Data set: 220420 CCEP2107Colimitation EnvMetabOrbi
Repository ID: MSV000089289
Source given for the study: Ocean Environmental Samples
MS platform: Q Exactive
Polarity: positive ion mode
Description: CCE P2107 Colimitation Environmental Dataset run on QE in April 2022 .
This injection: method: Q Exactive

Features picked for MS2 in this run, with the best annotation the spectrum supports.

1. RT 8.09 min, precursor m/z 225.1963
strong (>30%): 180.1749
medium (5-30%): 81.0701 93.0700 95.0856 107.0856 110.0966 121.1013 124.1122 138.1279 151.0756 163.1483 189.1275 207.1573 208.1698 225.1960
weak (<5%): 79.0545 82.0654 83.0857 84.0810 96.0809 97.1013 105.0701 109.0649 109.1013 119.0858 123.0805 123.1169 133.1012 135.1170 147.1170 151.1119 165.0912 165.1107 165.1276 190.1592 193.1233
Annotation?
Fragment formulas: 208.1698 C13H22NO+, 180.1749 C12H22N+, 163.1483 C12H19+, 124.1122 C8H14N+. Composition C13H25N2O+; not identified further.

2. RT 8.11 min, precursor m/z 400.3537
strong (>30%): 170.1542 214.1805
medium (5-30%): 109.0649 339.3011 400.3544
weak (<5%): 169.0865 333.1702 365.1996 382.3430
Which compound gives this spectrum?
Peaks explained: 339.3011 C20H39N2O2+, 214.1805 C12H24NO2+, 170.1542 C10H20NO+, 109.0649 C7H9O+. Ion C22H46N3O3+, likely [M+H]+ of C22H45N3O3; structure open. Likely class: Fatty Acyls.
Chance of each structure for C22H45N3O3 [M+H]+: CCCCCCCC(=O)NCCN(CCO)CCNC(=O)CCCCCCC, p=21%; CCCCCCCC(=O)NCCNCCN(CCO)C(=O)CCCCCCC (in silico), p=3%; not listed, p=76%

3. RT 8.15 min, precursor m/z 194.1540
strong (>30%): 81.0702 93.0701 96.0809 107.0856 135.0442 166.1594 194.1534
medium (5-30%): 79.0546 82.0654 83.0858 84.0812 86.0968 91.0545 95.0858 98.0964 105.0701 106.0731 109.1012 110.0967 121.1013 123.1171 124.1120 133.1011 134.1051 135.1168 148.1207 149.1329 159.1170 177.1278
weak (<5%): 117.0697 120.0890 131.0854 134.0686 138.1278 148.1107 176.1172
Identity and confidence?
Fragments: 166.1594 C11H20N+, 93.0701 C7H9+, 81.0702 C6H9+. Composition C12H20NO+; not identified further.

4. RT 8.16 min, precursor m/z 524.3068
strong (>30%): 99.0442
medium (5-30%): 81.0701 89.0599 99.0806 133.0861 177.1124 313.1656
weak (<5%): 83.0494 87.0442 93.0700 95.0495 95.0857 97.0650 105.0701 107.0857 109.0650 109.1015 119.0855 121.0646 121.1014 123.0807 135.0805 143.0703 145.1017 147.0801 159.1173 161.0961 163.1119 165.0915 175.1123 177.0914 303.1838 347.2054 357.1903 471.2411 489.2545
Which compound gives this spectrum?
Main product ions: 99.0442 C5H7O2+, 89.0599 C4H9O2+. Ion C24H46NO11+, likely [M+NH4]+ of C24H42O11; structure open. Likely class: Organooxygen compounds.

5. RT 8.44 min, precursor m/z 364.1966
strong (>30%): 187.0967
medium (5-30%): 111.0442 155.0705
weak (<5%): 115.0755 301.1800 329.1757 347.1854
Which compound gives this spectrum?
Fragments: 187.0967 C9H15O4+, 155.0705 C8H11O3+, 111.0442 C6H7O2+. Ion C16H30NO8+, likely [M+NH4]+ of C16H26O8; structure open.
Chance of each structure for C16H26O8 [M+NH4]+: COC(=O)CCCCC(=O)OCCOC(=O)CCCCC(=O)OC (in silico), p=13%; COC(=O)CCCCC(=O)COCOC(=O)CCCCC(=O)OC, p=5%; not listed, p=82%

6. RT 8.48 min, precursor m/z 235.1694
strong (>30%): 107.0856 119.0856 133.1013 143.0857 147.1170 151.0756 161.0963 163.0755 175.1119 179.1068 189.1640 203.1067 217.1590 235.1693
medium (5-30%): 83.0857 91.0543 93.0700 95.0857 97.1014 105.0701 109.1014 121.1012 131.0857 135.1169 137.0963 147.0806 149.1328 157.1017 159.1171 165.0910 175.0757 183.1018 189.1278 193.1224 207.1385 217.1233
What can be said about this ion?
Fragment formulas: 189.1640 C14H21+, 179.1068 C11H15O2+, 175.1119 C12H15O+, 163.0755 C10H11O2+, 161.0963 C11H13O+, 119.0856 C9H11+. Composition C15H23O2+; not identified further.

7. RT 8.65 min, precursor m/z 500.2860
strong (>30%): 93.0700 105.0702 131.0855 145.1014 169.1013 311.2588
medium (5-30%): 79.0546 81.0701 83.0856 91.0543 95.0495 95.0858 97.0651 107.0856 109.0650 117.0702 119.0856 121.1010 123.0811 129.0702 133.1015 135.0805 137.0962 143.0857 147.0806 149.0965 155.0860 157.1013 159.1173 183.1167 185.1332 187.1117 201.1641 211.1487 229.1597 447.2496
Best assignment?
Ion C25H42NO9+, likely [M+NH4]+ of C25H38O9; structure open.

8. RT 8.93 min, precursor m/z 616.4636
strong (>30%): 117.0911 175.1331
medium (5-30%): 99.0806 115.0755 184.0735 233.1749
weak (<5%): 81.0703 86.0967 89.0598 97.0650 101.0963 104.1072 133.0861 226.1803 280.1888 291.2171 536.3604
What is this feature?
PPG (10), CC(O)COC(C)COC(C)COC(C)COC(C)COC(C)COC(C)COC(C)COC(C)COC(C)CO or a close isomer (C30H62O11, [M+NH4]+). Likely class: Organooxygen compounds.
Chance of each structure for C30H62O11 [M+NH4]+: PPG (10), CC(O)COC(C)COC(C)COC(C)COC(C)COC(C)COC(C)COC(C)COC(C)COC(C)CO, p=47%; CC(O)COC(C)COC(C)COC(C)COC(C)COCC(C)OCC(C)OCC(C)OCC(C)OCC(C)O, p=10%; not listed, p=43%

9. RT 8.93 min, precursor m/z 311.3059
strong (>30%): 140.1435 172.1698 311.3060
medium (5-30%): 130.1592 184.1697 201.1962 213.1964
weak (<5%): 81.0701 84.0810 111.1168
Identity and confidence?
Fragments: 172.1698 C10H22NO+, 140.1435 C9H18N+. Ion C19H39N2O+, likely [M+H]+ of C19H38N2O; structure open.

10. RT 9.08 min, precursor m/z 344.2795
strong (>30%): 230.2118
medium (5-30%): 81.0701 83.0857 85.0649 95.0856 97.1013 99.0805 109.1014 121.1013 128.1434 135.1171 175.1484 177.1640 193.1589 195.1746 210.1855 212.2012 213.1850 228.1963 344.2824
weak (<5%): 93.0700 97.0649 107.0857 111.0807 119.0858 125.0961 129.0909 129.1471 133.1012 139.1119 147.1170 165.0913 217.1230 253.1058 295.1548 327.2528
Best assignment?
Main product ions: 230.2118 C13H28NO2+, 210.1855 C13H24NO+. Composition C19H38NO4+; not identified further.

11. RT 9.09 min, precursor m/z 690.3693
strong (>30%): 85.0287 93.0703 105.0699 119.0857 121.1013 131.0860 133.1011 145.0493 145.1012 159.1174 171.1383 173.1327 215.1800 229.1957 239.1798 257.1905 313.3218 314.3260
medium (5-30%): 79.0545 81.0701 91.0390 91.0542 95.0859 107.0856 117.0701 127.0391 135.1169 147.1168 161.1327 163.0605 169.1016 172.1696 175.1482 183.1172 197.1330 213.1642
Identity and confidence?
Assigned ions: 257.1905 C18H25O+, 215.1800 C16H23+. Composition C33H56NO14+; not identified further. Likely class: Glycerolipids.

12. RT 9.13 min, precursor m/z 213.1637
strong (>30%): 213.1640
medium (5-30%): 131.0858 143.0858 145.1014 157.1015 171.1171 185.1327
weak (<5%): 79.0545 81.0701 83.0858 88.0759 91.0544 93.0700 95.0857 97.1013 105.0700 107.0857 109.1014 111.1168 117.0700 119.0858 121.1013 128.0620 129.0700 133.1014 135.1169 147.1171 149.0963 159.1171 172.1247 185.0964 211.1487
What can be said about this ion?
Assigned ions: 171.1171 C13H15+, 157.1015 C12H13+, 131.0858 C10H11+. Composition C16H21+; not identified further.

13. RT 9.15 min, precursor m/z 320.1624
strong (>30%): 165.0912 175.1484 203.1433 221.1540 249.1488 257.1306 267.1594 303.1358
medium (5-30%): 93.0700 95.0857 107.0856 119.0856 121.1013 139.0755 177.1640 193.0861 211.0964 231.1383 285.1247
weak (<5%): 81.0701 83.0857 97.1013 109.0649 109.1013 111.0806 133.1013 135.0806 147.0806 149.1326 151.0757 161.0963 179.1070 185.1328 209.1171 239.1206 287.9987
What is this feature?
Peaks explained: 303.1358 C15H24ClO4+, 257.1306 C14H22ClO2+, 221.1540 C14H21O2+. Composition C15H27ClNO4+; not identified further.

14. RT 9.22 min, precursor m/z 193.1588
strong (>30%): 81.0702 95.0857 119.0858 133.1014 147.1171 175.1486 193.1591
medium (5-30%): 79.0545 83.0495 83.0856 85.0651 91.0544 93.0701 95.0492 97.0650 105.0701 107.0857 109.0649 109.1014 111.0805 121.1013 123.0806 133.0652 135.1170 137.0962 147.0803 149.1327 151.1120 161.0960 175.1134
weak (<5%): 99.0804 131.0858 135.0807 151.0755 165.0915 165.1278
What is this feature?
Composition C13H21O+; not identified further. Possibly formed in the source.

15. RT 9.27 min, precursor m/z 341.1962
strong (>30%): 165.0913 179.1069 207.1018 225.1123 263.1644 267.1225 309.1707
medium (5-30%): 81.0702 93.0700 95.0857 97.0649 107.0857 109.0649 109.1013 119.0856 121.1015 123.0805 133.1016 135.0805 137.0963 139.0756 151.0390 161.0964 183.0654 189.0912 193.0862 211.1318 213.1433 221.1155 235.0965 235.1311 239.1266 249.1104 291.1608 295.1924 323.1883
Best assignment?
Composition C18H29O6+; not identified further.

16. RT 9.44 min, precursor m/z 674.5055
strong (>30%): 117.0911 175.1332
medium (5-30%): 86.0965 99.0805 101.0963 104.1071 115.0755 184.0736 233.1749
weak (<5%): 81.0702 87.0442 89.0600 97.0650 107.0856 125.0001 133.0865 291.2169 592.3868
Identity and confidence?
Composition C33H72NO12+; not identified further. Likely class: Organooxygen compounds.

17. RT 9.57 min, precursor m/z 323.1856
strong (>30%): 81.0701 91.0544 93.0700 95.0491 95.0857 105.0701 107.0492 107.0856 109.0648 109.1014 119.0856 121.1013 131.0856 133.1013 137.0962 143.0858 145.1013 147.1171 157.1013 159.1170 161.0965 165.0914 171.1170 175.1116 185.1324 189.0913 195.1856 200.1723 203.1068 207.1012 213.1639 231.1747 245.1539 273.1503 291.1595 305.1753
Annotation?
Assigned ions: 203.1068 C13H15O2+, 107.0492 C7H7O+. Composition C18H27O5+; not identified further.

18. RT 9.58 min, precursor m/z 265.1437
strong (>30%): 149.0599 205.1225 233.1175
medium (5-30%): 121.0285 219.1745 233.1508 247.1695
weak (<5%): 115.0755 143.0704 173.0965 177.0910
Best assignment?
Fragment formulas: 233.1175 C14H17O3+, 205.1225 C13H17O2+, 149.0599 C9H9O2+, 121.0285 C7H5O2+. Ion C15H21O4+, likely [M+H]+ of C15H20O4; structure open. Likely class: Organooxygen compounds.
Chance of each structure for C15H20O4 [M+H]+: methyl 6-(4-ethoxyphenyl)-6-oxohexanoate, CCOc1ccc(C(=O)CCCCC(=O)OC)cc1, p=44%; not listed, p=56%
